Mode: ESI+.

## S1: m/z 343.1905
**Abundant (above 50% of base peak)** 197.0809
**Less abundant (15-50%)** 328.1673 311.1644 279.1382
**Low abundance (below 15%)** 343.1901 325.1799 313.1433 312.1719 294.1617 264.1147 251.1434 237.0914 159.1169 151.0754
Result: Ion formula C21H27O4+; adduct and structure open. Eluted at 5.7 min.
Annotated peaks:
  343.1901 C21H27O4+ precursor
  328.1673 C20H24O4+•
  325.1799 C21H25O3+ (H2O lost)
  313.1433 C19H21O4+ (C2H6 lost)
  311.1644 C20H23O3+ (CH4O lost)
  279.1382 C19H19O2+ (C2H8O2 lost)
  264.1147 C18H16O2+•
  251.1434 C18H19O+ (C3H8O3 lost)
  197.0809 C10H13O4+
  159.1169 C12H15+
  151.0754 C9H11O2+

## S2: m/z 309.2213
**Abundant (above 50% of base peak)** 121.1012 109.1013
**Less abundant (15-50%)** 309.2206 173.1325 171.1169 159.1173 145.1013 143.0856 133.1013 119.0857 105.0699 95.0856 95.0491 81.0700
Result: Ion formula probably C22H29O+. Another ion of the same compound would help confirm this. Eluted at 5.7 min.
Annotated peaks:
  309.2206 C22H29O+ precursor
  173.1325 C13H17+
  171.1169 C13H15+
  159.1173 C12H15+
  145.1013 C11H13+
  143.0856 C11H11+
  119.0857 C9H11+
  109.1013 C8H13+
  105.0699 C8H9+
  95.0856 C7H11+
  95.0491 C6H7O+
  81.0700 C6H9+

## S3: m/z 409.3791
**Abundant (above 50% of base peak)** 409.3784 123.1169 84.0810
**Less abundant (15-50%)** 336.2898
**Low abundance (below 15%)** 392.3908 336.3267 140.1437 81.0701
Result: Precursor ion composition C25H49N2O2+; no structure assigned. Eluted at 5.8 min.
Annotated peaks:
  409.3784 C25H49N2O2+ precursor
  336.3267 C22H42NO+ (C3H7NO lost)
  336.2898 C21H38NO2+ (C4H11N lost)
  140.1437 C9H18N+
  123.1169 C9H15+
  84.0810 C5H10N+
  81.0701 C6H9+

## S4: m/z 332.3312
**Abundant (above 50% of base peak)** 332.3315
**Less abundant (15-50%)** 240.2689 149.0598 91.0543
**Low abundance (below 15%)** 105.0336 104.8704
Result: Ion formula C23H42N+; adduct and structure open. Likely class: Benzene and substituted derivatives. Eluted at 5.8 min.
Annotated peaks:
  332.3315 C23H42N+ precursor
  240.2689 C16H34N+ (C7H8 lost)
  91.0543 C7H7+

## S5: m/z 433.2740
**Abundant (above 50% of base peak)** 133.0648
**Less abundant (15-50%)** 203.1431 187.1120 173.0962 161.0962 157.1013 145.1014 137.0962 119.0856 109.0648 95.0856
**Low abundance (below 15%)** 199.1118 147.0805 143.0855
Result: Ion formula C29H37O3+; adduct and structure open. Eluted at 5.8 min.
Annotated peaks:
  203.1431 C14H19O+
  199.1118 C14H15O+
  187.1120 C13H15O+
  173.0962 C12H13O+
  161.0962 C11H13O+
  157.1013 C12H13+
  147.0805 C10H11O+
  145.1014 C11H13+
  143.0855 C11H11+
  137.0962 C9H13O+
  133.0648 C9H9O+
  119.0856 C9H11+
  109.0648 C7H9O+
  95.0856 C7H11+

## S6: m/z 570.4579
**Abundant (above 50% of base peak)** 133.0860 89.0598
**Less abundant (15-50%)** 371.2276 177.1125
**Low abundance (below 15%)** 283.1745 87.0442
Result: C29H64NO9+; most likely C29H60O9 as [M+NH4]+. No structure assigned. Likely class: Organooxygen compounds. Eluted at 6.1 min.
Possible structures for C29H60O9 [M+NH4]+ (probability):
  CCCCCCCCCCCC(C)OCCOCCOCCOCCOCCOCCOCCOCCO 26%
  CCCCCCCCCCCCCOCCOCCOCCOCCOCCOCCOCCOCCO 14%
  CCCCCCCCCCC(CC)OCCOCCOCCOCCOCCOCCOCCOCCO (in silico) 4%
  CCCCCCC(CCCCCC)OCCOCCOCCOCCOCCOCCOCCOCCO (in silico) 3%
  other 53%
Annotated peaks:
  371.2276 C16H35O9+
  283.1745 C12H27O7+
  177.1125 C8H17O4+
  89.0598 C4H9O2+
  87.0442 C4H7O2+

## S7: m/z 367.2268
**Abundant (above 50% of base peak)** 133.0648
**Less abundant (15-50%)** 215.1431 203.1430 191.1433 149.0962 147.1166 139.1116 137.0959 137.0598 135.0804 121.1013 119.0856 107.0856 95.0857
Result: Ion formula C24H31O3+; adduct and structure open. Eluted at 6.1 min.
Annotated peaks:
  215.1431 C15H19O+
  203.1430 C14H19O+
  191.1433 C13H19O+
  149.0962 C10H13O+
  147.1166 C11H15+
  139.1116 C9H15O+
  137.0959 C9H13O+
  137.0598 C8H9O2+
  135.0804 C9H11O+
  133.0648 C9H9O+
  119.0856 C9H11+
  107.0856 C8H11+
  95.0857 C7H11+

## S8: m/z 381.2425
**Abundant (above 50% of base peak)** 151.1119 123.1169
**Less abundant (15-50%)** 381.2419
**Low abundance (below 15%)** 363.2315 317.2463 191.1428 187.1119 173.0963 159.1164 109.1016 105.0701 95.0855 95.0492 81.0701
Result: Ion formula C25H33O3+; adduct and structure open. Eluted at 6.1 min.
Annotated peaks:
  381.2419 C25H33O3+ precursor
  363.2315 C25H31O2+ (H2O lost)
  191.1428 C13H19O+
  187.1119 C13H15O+
  173.0963 C12H13O+
  159.1164 C12H15+
  151.1119 C10H15O+
  123.1169 C9H15+
  109.1016 C8H13+
  105.0701 C8H9+
  95.0855 C7H11+
  95.0492 C6H7O+
  81.0701 C6H9+

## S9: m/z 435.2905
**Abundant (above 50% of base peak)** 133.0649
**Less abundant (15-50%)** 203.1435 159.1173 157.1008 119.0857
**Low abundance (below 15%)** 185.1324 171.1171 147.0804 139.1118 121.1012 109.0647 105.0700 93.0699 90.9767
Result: Ion formula probably C29H39O3+. Eluted at 6.3 min.
Annotated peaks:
  203.1435 C14H19O+
  185.1324 C14H17+
  171.1171 C13H15+
  159.1173 C12H15+
  157.1008 C12H13+
  147.0804 C10H11O+
  139.1118 C9H15O+
  133.0649 C9H9O+
  119.0857 C9H11+
  109.0647 C7H9O+
  105.0700 C8H9+
  93.0699 C7H9+

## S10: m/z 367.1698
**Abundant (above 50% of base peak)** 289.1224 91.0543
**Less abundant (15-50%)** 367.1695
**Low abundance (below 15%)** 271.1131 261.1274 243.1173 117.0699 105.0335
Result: C26H23O2+; most likely C26H22O2 as [M+H]+. No structure assigned. Eluted at 6.4 min.
Annotated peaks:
  367.1695 C26H23O2+ precursor
  289.1224 C20H17O2+ (C6H6 lost)
  261.1274 C19H17O+
  243.1173 C19H15+
  117.0699 C9H9+
  105.0335 C7H5O+
  91.0543 C7H7+

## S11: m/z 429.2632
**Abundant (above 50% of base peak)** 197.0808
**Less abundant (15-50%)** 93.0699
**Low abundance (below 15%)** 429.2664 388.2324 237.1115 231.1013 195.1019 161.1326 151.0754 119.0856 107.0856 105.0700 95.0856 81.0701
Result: Ion formula C26H37O5+; adduct and structure open. Likely class: Prenol lipids. Eluted at 6.5 min.
Annotated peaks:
  429.2664 C26H37O5+ precursor
  237.1115 C13H17O4+
  231.1013 C14H15O3+
  197.0808 C10H13O4+
  195.1019 C11H15O3+
  161.1326 C12H17+
  151.0754 C9H11O2+
  119.0856 C9H11+
  107.0856 C8H11+
  105.0700 C8H9+
  95.0856 C7H11+
  93.0699 C7H9+
  81.0701 C6H9+

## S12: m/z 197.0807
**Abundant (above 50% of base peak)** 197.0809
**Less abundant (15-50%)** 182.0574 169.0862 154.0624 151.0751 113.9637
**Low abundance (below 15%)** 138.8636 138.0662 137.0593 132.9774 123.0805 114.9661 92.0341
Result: C10H13O4+; most likely C10H12O4 as [M+H]+. No structure assigned. Eluted at 6.6 min.
Possible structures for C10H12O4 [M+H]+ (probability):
  2,6-dimethoxy-3,5-dimethylcyclohexa-2,5-diene-1,4-dione, COC1=C(C)C(=O)C(C)=C(OC)C1=O 7%
  Aurantiogliocladin, COC1=C(OC)C(=O)C(C)=C(C)C1=O 5%
  4,5-dimethoxy-3,6-dimethylcyclohexa-3,5-diene-1,2-dione, COC1=C(C)C(=O)C(=O)C(C)=C1OC 4%
  other 84%
Annotated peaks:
  197.0809 C10H13O4+ precursor
  182.0574 C9H10O4+•
  169.0862 C9H13O3+ (CO lost)
  154.0624 C8H10O3+•
  151.0751 C9H11O2+ (CH2O2 lost)
  137.0593 C8H9O2+ (C2H4O2 lost)
  123.0805 C8H11O+ (C2H2O3 lost)

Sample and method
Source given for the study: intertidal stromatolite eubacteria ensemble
Mass spectrometer: Q Exactive
Preparation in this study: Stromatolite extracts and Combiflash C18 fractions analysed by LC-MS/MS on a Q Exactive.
Setting: intertidal pool
Project: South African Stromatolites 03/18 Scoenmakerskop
